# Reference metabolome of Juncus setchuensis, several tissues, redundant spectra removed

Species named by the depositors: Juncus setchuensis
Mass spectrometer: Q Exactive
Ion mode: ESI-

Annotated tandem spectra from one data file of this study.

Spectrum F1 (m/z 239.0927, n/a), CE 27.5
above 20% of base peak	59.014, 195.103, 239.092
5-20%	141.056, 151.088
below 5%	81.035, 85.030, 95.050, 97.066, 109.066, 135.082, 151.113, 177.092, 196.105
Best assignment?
Likely formula C12H16O5 ([M-H]-, ion C12H15O5-). Confidence 0.99.
Peak assignments: 239.092: precursor; 195.103: C11H15O3- loss of CO2; 141.056: C7H9O3- loss of C5H6O2; 59.014: C2H3O2-
Possible structures for C12H16O5 [M-H]- (probability): O=C(O)CC=CCC1C(=O)CCC1CC(=O)O (in silico), p=0.12; 2-carboxyethyl-5-furanpentanoic acid, O=C(O)CCCCc1ccc(CCC(=O)O)o1, p=0.07; O=C(O)CC1CCC2OC3CC2(CCC3=O)O1, p=0.07; O=C(O)CC1CCC2OC3CC2(CC2OC23)O1, p=0.05; 3-methyl-5-carboxypropyl-2-furanpropanoic acid, Cc1cc(CCCC(=O)O)oc1CCC(=O)O, p=0.03; something else, p=0.66

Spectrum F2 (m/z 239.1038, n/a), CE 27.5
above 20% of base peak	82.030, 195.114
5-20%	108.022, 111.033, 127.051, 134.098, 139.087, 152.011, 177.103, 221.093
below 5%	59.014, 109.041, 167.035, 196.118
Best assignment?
Likely formula C11H16N2O4 ([M-H]-, ion C11H15N2O4-). Class: Carboxylic acids and derivatives. Confidence 0.93.
Peak assignments: 221.093: C11H13N2O3- loss of H2O; 195.114: C10H15N2O2- loss of CO2; 177.103: C10H13N2O- loss of CH2O3; 167.035: C8H7O4- loss of C3H8N2; 139.087: C7H11N2O-; 134.098: C9H12N-; 127.051: C5H7N2O2-; 109.041: C5H5N2O-; 82.030: C4H4NO-; 59.014: C2H3O2-

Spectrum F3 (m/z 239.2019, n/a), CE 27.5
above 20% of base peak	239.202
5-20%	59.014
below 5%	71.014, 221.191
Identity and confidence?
Likely formula C15H28O2 ([M-H]-, ion C15H27O2-). Confidence 0.97.
Peak assignments: 239.202: precursor; 221.191: C15H25O- loss of H2O; 71.014: C3H3O2-; 59.014: C2H3O2-
Possible structures for C15H28O2 [M-H]- (probability): CC(C)(O)C1CCC2(C)CCCC(C)(O)C2C1, p=0.10; something else, p=0.90
